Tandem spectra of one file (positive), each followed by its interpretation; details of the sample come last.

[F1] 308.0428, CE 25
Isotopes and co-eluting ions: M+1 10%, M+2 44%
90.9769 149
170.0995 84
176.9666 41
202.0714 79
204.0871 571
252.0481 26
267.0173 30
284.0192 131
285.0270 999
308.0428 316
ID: No confident match or formula. Observed at 154 s.

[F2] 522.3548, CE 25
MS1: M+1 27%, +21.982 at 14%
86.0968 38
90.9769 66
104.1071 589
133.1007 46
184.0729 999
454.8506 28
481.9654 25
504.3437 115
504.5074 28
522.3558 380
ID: Level 3: LPC 18:1 | C26H52NO7P | [M+H]+. Observed at 155 s.
Peak assignments: 104.1071 C5H14NO+; 133.1007 C10H13+; 184.0729 C5H15NO4P+; 504.3437 C26H51NO6P+; 522.3558 C26H53NO7P+ precursor

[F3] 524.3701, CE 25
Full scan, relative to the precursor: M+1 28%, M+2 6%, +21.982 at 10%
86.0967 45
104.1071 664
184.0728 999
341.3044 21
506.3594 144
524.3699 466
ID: [M+H]+ of LPC 18:0, C26H54NO7P (rule-based lipid annotation). Observed at 155 s.
Peak assignments: 86.0967 C5H12N+; 104.1071 C5H14NO+; 184.0728 C5H15NO4P+; 506.3594 C26H53NO6P+; 524.3699 C26H55NO7P+ precursor

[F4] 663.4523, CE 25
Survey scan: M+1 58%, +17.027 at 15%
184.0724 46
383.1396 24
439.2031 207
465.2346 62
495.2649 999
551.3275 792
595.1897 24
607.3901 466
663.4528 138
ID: C42H63O4P, seen as [M+H]+. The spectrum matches Tris(2,4-di-tert-butylphenyl)phosphate, c1cc(C(C)(C)C)cc(C(C)(C)C)c1OP(=O)(Oc1ccc(C(C)(C)C)cc1C(C)(C)C)Oc1ccc(C(C)(C)C)cc1C(C)(C)C (MSI level 2). Observed at 156 s.
Peak assignments: 383.1396 C22H24O4P+; 439.2031 C26H32O4P+; 495.2649 C30H40O4P+; 551.3275 C34H48O4P+; 607.3901 C38H56O4P+; 663.4528 C42H64O4P+ precursor

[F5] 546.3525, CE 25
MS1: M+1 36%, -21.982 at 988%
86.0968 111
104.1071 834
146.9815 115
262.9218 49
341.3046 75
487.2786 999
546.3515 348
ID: LPC 18:0, C26H54NO7P, [M+Na]+ (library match). Observed at 156 s.
Peak assignments: 86.0968 C5H12N+; 104.1071 C5H14NO+; 146.9815 C2H5NaO4P+; 341.3046 C21H41O3+; 487.2786 C23H45NaO7P+; 546.3515 C26H54NNaO7P+ precursor

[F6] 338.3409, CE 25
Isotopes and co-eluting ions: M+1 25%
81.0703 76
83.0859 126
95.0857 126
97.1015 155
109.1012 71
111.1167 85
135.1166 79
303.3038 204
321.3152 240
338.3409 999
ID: Ion C22H44NO+, likely [M+H]+ of C22H43NO; structure open. Observed at 157 s.
Peak assignments: 81.0703 C6H9+; 83.0859 C6H11+; 95.0857 C7H11+; 97.1015 C7H13+; 109.1012 C8H13+; 111.1167 C8H15+; 135.1166 C10H15+; 303.3038 C22H39+; 321.3152 C22H41O+; 338.3409 C22H44NO+ precursor

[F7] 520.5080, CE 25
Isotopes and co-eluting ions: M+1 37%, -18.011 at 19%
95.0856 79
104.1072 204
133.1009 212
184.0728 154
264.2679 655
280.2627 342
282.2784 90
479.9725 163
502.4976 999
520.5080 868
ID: [M+H-H2O]+ of Cer 18:1;O2/16:0, C34H67NO3 (rule-based lipid annotation). Observed at 157 s.
Peak assignments: 95.0856 C7H11+; 133.1009 C10H13+; 264.2679 C18H34N+; 280.2627 C18H34NO+; 282.2784 C18H36NO+; 502.4976 C34H64NO+; 520.5080 C34H66NO2+ precursor

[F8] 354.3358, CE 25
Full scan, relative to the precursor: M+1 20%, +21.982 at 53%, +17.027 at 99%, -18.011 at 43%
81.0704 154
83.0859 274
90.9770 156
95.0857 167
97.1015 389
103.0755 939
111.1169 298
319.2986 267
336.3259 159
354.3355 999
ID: Composition C22H44NO2+; not identified further. Observed at 159 s.
Peak assignments: 81.0704 C6H9+; 83.0859 C6H11+; 95.0857 C7H11+; 97.1015 C7H13+; 103.0755 C5H11O2+; 111.1169 C8H15+; 319.2986 C22H39O+; 336.3259 C22H42NO+; 354.3355 C22H44NO2+ precursor

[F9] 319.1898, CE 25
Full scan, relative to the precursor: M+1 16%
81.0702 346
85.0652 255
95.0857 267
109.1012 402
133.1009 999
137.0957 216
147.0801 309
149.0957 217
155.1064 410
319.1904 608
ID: Composition C19H27O4+; not identified further. Observed at 160 s.
Peak assignments: 81.0702 C6H9+; 85.0652 C5H9O+; 95.0857 C7H11+; 109.1012 C8H13+; 133.1009 C10H13+; 137.0957 C9H13O+; 147.0801 C10H11O+; 149.0957 C10H13O+; 155.1064 C9H15O2+; 319.1904 C19H27O4+ precursor

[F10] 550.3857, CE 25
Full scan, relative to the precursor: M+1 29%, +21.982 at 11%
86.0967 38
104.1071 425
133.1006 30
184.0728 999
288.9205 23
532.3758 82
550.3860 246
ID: Lipid: LPC 20:1 (C28H56NO7P, [M+H]+). Observed at 160 s.
Peak assignments: 104.1071 C5H14NO+; 184.0728 C5H15NO4P+; 532.3758 C28H55NO6P+; 550.3860 C28H57NO7P+ precursor

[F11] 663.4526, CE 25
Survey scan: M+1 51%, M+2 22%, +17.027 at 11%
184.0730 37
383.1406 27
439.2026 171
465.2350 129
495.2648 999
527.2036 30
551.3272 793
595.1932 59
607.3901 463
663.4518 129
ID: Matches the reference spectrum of Tris(2,4-di-tert-butylphenyl)phosphate. Formula C42H63O4P, ion [M+H]+, structure CC(C)(C)c1ccc(OP(=O)(Oc2ccc(C(C)(C)C)cc2C(C)(C)C)Oc2ccc(C(C)(C)C)cc2C(C)(C)C)c(C(C)(C)C)c1. Observed at 163 s.
Peak assignments: 383.1406 C22H24O4P+; 439.2026 C26H32O4P+; 495.2648 C30H40O4P+; 551.3272 C34H48O4P+; 607.3901 C38H56O4P+; 663.4518 C42H64O4P+ precursor

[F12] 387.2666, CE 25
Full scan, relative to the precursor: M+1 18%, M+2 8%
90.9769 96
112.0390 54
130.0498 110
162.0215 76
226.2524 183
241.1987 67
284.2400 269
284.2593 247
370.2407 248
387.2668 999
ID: Ion C20H39N2O3S+, likely [M+H]+ of C20H38N2O3S; structure open. Observed at 164 s.
Structure candidates for C20H38N2O3S [M+H]+, most likely first: 0.19 CCCCCCCCCCCCCCC1NC(C(=O)NCC(=O)O)CS1 (in silico); 0.81 not listed
Peak assignments: 112.0390 C5H6NO2+; 130.0498 C5H8NO3+; 162.0215 C5H8NO3S+; 226.2524 C15H32N+; 241.1987 C15H29S+; 284.2400 C17H34NS+; 284.2593 C17H34NO2+; 370.2407 C20H36NO3S+; 387.2668 C20H39N2O3S+ precursor

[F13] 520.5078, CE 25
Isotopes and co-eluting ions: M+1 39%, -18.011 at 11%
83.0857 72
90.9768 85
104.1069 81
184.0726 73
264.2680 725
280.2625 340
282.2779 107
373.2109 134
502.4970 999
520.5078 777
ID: ceramide; Cer 18:1;O2/16:0; C34H67NO3; [M+H-H2O]+. Observed at 164 s.
Peak assignments: 83.0857 C6H11+; 264.2680 C18H34N+; 502.4970 C34H64NO+; 520.5078 C34H66NO2+ precursor

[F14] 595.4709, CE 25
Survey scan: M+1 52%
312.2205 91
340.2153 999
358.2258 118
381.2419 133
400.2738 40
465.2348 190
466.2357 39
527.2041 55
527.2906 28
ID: No annotation. Observed at 165 s.

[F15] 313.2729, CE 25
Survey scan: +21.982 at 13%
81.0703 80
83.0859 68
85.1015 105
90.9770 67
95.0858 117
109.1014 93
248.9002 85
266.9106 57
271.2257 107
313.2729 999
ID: Composition C19H37O3+; not identified further. May be an in-source fragment. Observed at 165 s.
Peak assignments: 81.0703 C6H9+; 83.0859 C6H11+; 85.1015 C6H13+; 95.0858 C7H11+; 109.1014 C8H13+; 313.2729 C19H37O3+ precursor

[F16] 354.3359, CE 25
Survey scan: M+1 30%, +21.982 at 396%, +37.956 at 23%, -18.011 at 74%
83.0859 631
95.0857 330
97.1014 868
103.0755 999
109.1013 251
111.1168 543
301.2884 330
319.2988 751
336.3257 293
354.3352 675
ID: Composition C22H44NO2+; not identified further. Observed at 166 s.
Peak assignments: 83.0859 C6H11+; 95.0857 C7H11+; 97.1014 C7H13+; 103.0755 C5H11O2+; 109.1013 C8H13+; 111.1168 C8H15+; 301.2884 C22H37+; 319.2988 C22H39O+; 336.3257 C22H42NO+; 354.3352 C22H44NO2+ precursor

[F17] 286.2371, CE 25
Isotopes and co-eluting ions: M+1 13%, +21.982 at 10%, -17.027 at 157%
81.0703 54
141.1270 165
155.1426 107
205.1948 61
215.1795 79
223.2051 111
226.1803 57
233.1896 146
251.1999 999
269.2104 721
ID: Ion C16H32NO3+, likely [M+NH4]+ of C16H28O3; structure open. Observed at 167 s.
Peak assignments: 81.0703 C6H9+; 141.1270 C9H17O+; 155.1426 C10H19O+; 205.1948 C15H25+; 215.1795 C16H23+; 223.2051 C15H27O+; 226.1803 C13H24NO2+; 233.1896 C16H25O+; 251.1999 C16H27O2+; 269.2104 C16H29O3+

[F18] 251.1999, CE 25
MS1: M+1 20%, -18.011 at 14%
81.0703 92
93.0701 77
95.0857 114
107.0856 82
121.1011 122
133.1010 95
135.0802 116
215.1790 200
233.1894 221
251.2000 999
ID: Composition C16H27O2+; not identified further. Observed at 168 s.
Peak assignments: 81.0703 C6H9+; 93.0701 C7H9+; 95.0857 C7H11+; 107.0856 C8H11+; 121.1011 C9H13+; 133.1010 C10H13+; 135.0802 C9H11O+; 215.1790 C16H23+; 233.1894 C16H25O+; 251.2000 C16H27O2+ precursor

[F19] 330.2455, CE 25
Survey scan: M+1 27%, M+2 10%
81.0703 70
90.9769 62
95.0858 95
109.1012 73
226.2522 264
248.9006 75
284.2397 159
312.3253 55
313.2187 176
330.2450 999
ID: Ion C18H36NO2S+, likely [M+H]+ of C18H35NO2S; structure open. Likely class: Carboxylic acids and derivatives. Observed at 168 s.
Structure candidates for C18H35NO2S [M+H]+, most likely first: 0.20 CCCCCCCCCCCCCCC1NC(C(=O)O)CS1 (in silico); 0.80 not listed
Peak assignments: 81.0703 C6H9+; 95.0858 C7H11+; 109.1012 C8H13+; 226.2522 C15H32N+; 313.2187 C18H33O2S+; 330.2450 C18H36NO2S+ precursor

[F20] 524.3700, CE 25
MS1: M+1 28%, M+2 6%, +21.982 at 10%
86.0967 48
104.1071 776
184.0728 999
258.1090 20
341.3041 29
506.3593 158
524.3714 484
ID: Lipid: LPC 18:0 (C26H54NO7P, [M+H]+). Branching and the place of the chain on the backbone are not determined. Observed at 168 s.
Peak assignments: 86.0967 C5H12N+; 104.1071 C5H14NO+; 184.0728 C5H15NO4P+; 506.3593 C26H53NO6P+; 524.3714 C26H55NO7P+ precursor

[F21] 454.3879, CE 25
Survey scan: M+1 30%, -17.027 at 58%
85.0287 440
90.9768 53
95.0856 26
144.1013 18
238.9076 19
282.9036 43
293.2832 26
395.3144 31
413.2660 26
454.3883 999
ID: Lipid: CAR 20:1 (C27H51NO4, [M+H]+). Double-bond position and branching are not determined. Observed at 168 s.
Peak assignments: 85.0287 C4H5O2+; 95.0856 C7H11+; 144.1013 C7H14NO2+; 293.2832 C20H37O+; 454.3883 C27H52NO4+ precursor

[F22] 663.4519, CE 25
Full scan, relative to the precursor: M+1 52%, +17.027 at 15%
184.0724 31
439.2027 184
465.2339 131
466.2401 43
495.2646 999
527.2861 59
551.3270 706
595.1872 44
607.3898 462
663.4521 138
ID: [M+H]+ of Tris(2,4-di-tert-butylphenyl)phosphate (C42H63O4P); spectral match. CC(C)(C)c1ccc(OP(=O)(Oc2ccc(C(C)(C)C)cc2C(C)(C)C)Oc2ccc(C(C)(C)C)cc2C(C)(C)C)c(C(C)(C)C)c1. Observed at 169 s.
Peak assignments: 439.2027 C26H32O4P+; 495.2646 C30H40O4P+; 551.3270 C34H48O4P+; 607.3898 C38H56O4P+; 663.4521 C42H64O4P+ precursor

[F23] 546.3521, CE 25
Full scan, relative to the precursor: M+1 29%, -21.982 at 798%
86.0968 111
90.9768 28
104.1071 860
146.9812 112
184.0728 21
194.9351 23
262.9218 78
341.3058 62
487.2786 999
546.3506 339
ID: LPC 18:0, C26H54NO7P, [M+Na]+ (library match). Observed at 169 s.
Peak assignments: 86.0968 C5H12N+; 104.1071 C5H14NO+; 146.9812 C2H5NaO4P+; 341.3058 C21H41O3+; 487.2786 C23H45NaO7P+; 546.3506 C26H54NNaO7P+ precursor

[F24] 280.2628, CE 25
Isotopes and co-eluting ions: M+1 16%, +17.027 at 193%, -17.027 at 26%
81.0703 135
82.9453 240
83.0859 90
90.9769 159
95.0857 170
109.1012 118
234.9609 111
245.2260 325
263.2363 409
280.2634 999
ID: Composition C18H34NO+; not identified further. May be an in-source fragment. Observed at 170 s.
Peak assignments: 81.0703 C6H9+; 83.0859 C6H11+; 95.0857 C7H11+; 109.1012 C8H13+; 245.2260 C18H29+; 263.2363 C18H31O+; 280.2634 C18H34NO+ precursor

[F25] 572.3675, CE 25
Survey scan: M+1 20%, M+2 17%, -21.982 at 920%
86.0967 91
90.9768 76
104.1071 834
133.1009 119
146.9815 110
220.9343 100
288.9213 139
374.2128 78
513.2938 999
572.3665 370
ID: Ion C28H56NNaO7P+, likely [M+Na]+ of C28H56NO7P; structure open. Observed at 171 s.
Peak assignments: 86.0967 C5H12N+; 104.1071 C5H14NO+; 133.1009 C10H13+; 146.9815 C2H5NaO4P+; 513.2938 C25H47NaO7P+; 572.3665 C28H56NNaO7P+ precursor

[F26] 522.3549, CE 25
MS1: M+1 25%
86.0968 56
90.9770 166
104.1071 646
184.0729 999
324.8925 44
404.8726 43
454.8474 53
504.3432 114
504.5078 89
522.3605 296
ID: [M+H]+ of LPC 18:1, C26H52NO7P (rule-based lipid annotation). Observed at 171 s.
Peak assignments: 86.0968 C5H12N+; 104.1071 C5H14NO+; 184.0729 C5H15NO4P+; 522.3605 C26H53NO7P+ precursor

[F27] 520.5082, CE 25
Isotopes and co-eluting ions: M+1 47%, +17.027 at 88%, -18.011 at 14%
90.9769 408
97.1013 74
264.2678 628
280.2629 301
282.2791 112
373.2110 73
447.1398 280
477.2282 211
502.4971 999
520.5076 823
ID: Composition C34H66NO2+; not identified further. Observed at 171 s.
Peak assignments: 97.1013 C7H13+; 264.2678 C18H34N+; 280.2629 C18H34NO+; 282.2791 C18H36NO+; 502.4971 C34H64NO+; 520.5076 C34H66NO2+ precursor

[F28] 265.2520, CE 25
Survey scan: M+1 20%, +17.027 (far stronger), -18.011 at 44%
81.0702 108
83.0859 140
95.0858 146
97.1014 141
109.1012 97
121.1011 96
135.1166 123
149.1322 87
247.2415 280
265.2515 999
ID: Composition C18H33O+; not identified further. Likely class: Fatty Acyls. Observed at 172 s.
Peak assignments: 81.0702 C6H9+; 83.0859 C6H11+; 95.0858 C7H11+; 97.1014 C7H13+; 109.1012 C8H13+; 121.1011 C9H13+; 135.1166 C10H15+; 149.1322 C11H17+; 247.2415 C18H31+; 265.2515 C18H33O+ precursor

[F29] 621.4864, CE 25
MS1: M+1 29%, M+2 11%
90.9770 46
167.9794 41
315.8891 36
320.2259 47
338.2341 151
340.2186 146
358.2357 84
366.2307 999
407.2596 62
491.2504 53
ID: Not annotated. Observed at 173 s.

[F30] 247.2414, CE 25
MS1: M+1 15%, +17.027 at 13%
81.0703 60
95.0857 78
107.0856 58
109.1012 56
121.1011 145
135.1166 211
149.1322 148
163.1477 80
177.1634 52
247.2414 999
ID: Composition C18H31+; not identified further. Observed at 173 s.
Peak assignments: 81.0703 C6H9+; 95.0857 C7H11+; 107.0856 C8H11+; 109.1012 C8H13+; 121.1011 C9H13+; 135.1166 C10H15+; 149.1322 C11H17+; 163.1477 C12H19+; 177.1634 C13H21+; 247.2414 C18H31+ precursor

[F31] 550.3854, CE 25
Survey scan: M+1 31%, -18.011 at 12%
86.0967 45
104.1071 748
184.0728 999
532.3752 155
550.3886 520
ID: Fragments are those of a lysophosphatidylcholine. Mass fits LPC 20:1, C28H56NO7P, as [M+H]+. Observed at 174 s.
Peak assignments: 86.0967 C5H12N+; 104.1071 C5H14NO+; 184.0728 C5H15NO4P+; 532.3752 C28H55NO6P+; 550.3886 C28H57NO7P+ precursor

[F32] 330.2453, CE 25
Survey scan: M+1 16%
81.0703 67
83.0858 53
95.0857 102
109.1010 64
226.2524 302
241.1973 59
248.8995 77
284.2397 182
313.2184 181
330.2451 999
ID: Ion C18H36NO2S+, likely [M+H]+ of C18H35NO2S; structure open. Likely class: Carboxylic acids and derivatives. Observed at 175 s.
Structure candidates for C18H35NO2S [M+H]+, most likely first: 0.20 CCCCCCCCCCCCCCC1NC(C(=O)O)CS1 (in silico); 0.80 not listed
Peak assignments: 81.0703 C6H9+; 83.0858 C6H11+; 95.0857 C7H11+; 109.1010 C8H13+; 226.2524 C15H32N+; 330.2451 C18H36NO2S+ precursor

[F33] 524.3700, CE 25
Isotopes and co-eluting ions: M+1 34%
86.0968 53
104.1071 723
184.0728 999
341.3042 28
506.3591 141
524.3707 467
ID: lysophosphatidylcholine; LPC 18:0; C26H54NO7P; [M+H]+. Observed at 175 s.
Peak assignments: 86.0968 C5H12N+; 104.1071 C5H14NO+; 184.0728 C5H15NO4P+; 506.3591 C26H53NO6P+; 524.3707 C26H55NO7P+ precursor

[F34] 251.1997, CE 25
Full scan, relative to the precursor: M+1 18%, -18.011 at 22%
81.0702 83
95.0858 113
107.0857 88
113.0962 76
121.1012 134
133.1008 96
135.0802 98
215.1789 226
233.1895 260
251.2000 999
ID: Composition C16H27O2+; not identified further. Observed at 176 s.
Peak assignments: 81.0702 C6H9+; 95.0858 C7H11+; 107.0857 C8H11+; 113.0962 C7H13O+; 121.1012 C9H13+; 133.1008 C10H13+; 135.0802 C9H11O+; 215.1789 C16H23+; 233.1895 C16H25O+; 251.2000 C16H27O2+ precursor

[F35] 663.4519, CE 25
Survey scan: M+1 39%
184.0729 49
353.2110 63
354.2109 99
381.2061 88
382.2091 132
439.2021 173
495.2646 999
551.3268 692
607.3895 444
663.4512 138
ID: [M+H]+, C42H63O4P, CC(C)(C)c1ccc(OP(=O)(Oc2ccc(C(C)(C)C)cc2C(C)(C)C)Oc2ccc(C(C)(C)C)cc2C(C)(C)C)c(C(C)(C)C)c1, Tris(2,4-di-tert-butylphenyl)phosphate [level 2]. Observed at 176 s.
Peak assignments: 439.2021 C26H32O4P+; 495.2646 C30H40O4P+; 607.3895 C38H56O4P+; 663.4512 C42H64O4P+ precursor

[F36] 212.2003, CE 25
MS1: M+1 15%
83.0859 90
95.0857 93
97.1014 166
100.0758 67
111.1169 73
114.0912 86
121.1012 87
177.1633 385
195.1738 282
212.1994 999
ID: Unassigned. Observed at 177 s.

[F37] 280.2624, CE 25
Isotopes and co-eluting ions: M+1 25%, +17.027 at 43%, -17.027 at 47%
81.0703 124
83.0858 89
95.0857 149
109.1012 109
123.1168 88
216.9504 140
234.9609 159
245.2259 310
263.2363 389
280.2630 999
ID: Composition C18H34NO+; not identified further. May be an in-source fragment. Observed at 178 s.
Peak assignments: 81.0703 C6H9+; 83.0858 C6H11+; 95.0857 C7H11+; 109.1012 C8H13+; 123.1168 C9H15+; 245.2259 C18H29+; 263.2363 C18H31O+; 280.2630 C18H34NO+ precursor

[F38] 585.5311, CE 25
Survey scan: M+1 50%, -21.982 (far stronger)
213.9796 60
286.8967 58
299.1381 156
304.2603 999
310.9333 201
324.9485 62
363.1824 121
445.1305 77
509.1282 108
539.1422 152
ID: Composition C36H70N2NaO2+; not identified further. This ion alone may not settle the call. Observed at 181 s.
Peak assignments: 304.2603 C18H35NNaO+

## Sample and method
Species: Homo sapiens
MS platform: ABI Sciex 6600 TripleTOF
Study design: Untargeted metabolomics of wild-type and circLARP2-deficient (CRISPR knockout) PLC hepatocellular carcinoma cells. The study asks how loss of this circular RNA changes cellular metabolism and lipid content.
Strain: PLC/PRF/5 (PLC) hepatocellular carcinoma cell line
Genotype: wild type
Material: Cultured cells
Run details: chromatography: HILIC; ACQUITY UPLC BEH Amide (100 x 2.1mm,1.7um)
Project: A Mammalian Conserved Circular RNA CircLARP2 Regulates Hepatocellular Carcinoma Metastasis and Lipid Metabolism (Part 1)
